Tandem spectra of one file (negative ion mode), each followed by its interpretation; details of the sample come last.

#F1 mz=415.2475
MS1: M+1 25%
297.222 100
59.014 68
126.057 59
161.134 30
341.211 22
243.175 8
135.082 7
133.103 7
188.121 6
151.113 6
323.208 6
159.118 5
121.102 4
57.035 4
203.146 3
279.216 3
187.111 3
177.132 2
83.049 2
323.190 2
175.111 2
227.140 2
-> Ion formula C25H35O5-; adduct and structure open. (p = 0.95). RT = 0.6 min CE 30.

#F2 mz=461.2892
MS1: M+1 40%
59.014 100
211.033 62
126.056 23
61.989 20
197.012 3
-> Not annotated. RT = 0.6 min CE 30.

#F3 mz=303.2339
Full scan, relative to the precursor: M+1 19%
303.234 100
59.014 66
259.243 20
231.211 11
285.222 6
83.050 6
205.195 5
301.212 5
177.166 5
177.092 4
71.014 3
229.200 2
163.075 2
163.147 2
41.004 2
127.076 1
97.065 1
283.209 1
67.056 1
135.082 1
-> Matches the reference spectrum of FA 20:4: C20H32O2, ion [M-H]-. Double-bond position and branching are not determined. RT = 0.6 min CE 30.

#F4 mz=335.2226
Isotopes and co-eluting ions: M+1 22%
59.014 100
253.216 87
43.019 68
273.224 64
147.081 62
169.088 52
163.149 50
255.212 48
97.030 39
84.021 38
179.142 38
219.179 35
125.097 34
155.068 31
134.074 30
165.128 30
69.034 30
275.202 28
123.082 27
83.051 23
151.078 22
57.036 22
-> Ion formula C20H31O4-; adduct and structure open. (p = 1.00). RT = 0.6 min CE 30.

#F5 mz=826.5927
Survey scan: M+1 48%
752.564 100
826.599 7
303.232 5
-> Ion formula C46H85NO9P-; adduct and structure open. (p = 0.99). RT = 0.6 min CE 30.

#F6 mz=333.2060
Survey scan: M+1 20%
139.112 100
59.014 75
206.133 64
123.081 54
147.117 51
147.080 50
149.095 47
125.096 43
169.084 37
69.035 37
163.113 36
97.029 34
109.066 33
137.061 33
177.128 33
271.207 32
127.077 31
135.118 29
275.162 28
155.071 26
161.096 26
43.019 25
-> C20H29O4-; most likely C20H30O4 as [M-H]-. No structure assigned. (p = 0.95). RT = 0.7 min CE 30.

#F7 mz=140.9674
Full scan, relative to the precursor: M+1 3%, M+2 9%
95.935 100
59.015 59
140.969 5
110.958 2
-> Ion formula C2H5O3S2-; adduct and structure open. (p = 0.91). RT = 0.7 min CE 30.

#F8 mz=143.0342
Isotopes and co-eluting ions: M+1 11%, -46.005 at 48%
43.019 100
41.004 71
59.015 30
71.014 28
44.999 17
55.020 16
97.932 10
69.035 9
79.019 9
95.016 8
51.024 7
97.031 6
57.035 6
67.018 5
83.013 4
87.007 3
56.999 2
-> Ion formula C6H7O4-; adduct and structure open. (p = 1.00). RT = 0.7 min CE 30.

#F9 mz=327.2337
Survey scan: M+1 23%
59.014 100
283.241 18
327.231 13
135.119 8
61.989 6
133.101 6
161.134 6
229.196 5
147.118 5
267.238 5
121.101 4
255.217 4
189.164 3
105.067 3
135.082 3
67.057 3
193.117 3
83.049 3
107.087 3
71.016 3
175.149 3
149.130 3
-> Ion formula C22H31O2-; adduct and structure open. (p = 1.00). RT = 0.8 min CE 30.

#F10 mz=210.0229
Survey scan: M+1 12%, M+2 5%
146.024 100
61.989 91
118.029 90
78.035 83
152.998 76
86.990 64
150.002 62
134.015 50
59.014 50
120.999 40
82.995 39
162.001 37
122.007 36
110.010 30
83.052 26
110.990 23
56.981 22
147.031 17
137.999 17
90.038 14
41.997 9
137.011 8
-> Tentative composition C9H8NO3S-. (p = 0.64). RT = 0.9 min CE 30.

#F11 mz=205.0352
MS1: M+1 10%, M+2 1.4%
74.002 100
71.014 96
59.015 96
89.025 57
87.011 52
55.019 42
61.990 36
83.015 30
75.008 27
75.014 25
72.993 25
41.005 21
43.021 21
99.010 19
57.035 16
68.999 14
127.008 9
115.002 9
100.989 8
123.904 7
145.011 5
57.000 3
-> Ion formula C7H9O7-; adduct and structure open. (p = 0.99). RT = 0.9 min CE 30.

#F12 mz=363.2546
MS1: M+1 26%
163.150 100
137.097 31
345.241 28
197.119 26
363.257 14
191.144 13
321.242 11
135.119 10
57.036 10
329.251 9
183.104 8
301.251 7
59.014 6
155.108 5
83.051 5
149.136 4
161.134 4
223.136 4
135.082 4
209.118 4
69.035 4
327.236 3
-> Ion formula C22H35O4-; adduct and structure open. (p = 1.00). RT = 0.9 min CE 30.

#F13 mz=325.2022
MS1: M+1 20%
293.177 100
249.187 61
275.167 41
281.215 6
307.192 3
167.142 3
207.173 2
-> Ion formula C18H29O5-; adduct and structure open. (p = 1.00). RT = 0.9 min CE 30.

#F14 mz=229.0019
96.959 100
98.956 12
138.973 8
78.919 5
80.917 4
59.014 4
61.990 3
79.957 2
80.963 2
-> C5H9O8S-; most likely C5H10O8S as [M-H]-. No structure assigned. (p = 0.99). RT = 1.0 min CE 30.
Ranked candidates for C5H10O8S [M-H]-: O=S(=O)(O)OCC1OC(O)C(O)C1O, p=0.29; O=C(CO)C(O)C(O)COS(=O)(=O)O (in silico), p=0.08; O=S(=O)(O)OC1OC(CO)C(O)C1O, p=0.04; something else, p=0.59

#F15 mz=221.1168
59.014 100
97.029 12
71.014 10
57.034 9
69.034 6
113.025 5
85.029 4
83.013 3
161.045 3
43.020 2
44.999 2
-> Ion formula C13H17O3-; adduct and structure open. (p = 1.00). RT = 1.2 min CE 30.

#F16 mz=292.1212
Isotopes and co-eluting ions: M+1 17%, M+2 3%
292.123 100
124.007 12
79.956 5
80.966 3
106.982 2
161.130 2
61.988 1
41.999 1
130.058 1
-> C12H22NO5S-; most likely C12H23NO5S as [M-H]-. No structure assigned. Class: Fatty Acyls. (p = 0.95). RT = 1.2 min CE 30.

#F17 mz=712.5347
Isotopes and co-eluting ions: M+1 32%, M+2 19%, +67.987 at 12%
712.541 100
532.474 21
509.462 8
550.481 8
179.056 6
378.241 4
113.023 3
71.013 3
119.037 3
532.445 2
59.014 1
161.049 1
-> C40H74NO9-; most likely C40H75NO9 as [M-H]-. No structure assigned. (p = 0.93). RT = 1.2 min CE 30.

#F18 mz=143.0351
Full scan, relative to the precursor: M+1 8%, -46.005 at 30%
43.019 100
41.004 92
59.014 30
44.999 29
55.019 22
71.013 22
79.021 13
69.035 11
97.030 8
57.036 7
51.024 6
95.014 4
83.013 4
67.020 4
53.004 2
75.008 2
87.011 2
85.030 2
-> Ion formula C6H7O4-; adduct and structure open. (p = 1.00). RT = 1.3 min CE 30.

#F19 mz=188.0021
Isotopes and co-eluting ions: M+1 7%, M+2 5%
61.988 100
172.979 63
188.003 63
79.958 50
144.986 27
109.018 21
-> Tentative composition C6H6NO4S-. (p = 0.80). RT = 1.3 min CE 30.

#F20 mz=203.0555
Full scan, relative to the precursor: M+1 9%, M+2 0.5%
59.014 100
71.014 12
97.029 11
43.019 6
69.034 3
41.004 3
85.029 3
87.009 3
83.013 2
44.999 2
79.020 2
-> Ion formula C8H11O6-; adduct and structure open. (p = 1.00). RT = 1.3 min CE 30.
Ranked candidates for C8H12O6 [M-H]-: CC(=O)OC1C2OCC(O2)C(O)C1O, p=0.10; CC(=O)OC1C(O)C2COC(O2)C1O, p=0.10; something else, p=0.80

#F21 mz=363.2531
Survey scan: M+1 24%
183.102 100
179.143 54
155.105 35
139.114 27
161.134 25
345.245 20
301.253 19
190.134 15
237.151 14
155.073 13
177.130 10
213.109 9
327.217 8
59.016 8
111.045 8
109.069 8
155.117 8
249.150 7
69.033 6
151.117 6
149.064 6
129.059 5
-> Ion formula C22H35O4-; adduct and structure open. Class: Fatty Acyls. (p = 0.99). RT = 1.3 min CE 30.

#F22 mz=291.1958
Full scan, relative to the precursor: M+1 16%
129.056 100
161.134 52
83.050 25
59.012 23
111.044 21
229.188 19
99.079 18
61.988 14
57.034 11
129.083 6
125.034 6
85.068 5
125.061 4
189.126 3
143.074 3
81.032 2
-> Ion formula C18H27O3-; adduct and structure open. (p = 0.97). RT = 1.3 min CE 30.

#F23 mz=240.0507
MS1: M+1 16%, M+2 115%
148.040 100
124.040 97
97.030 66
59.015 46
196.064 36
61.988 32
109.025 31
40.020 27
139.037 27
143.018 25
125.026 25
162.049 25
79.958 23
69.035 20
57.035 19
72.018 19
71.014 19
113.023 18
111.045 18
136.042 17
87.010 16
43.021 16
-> Ion formula C10H10NO6-; adduct and structure open. (p = 0.93). RT = 1.3 min CE 30.

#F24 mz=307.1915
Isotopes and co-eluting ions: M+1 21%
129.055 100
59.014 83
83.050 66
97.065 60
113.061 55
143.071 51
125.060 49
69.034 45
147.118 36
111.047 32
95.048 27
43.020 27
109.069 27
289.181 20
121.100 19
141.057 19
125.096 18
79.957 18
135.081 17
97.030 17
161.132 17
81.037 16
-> Ion formula C18H27O4-; adduct and structure open. (p = 1.00). RT = 1.4 min CE 30.

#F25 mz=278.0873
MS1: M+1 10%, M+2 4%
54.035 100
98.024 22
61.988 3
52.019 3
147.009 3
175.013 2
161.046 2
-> Formula only (level 4): C10H17NO8, [M-H]-. RT = 1.5 min CE 30.

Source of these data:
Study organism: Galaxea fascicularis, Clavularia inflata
MS platform: ABI Sciex 6600 TripleTOF
Sample metadata: material: whole coral holobiont; method: HILIC, negative mode; time: 72 h; treatment: heat stress (33 °C); chromatography: HILIC; ACQUITY UPLC BEH Amide (100 x 2.1mm,1.7um)
Data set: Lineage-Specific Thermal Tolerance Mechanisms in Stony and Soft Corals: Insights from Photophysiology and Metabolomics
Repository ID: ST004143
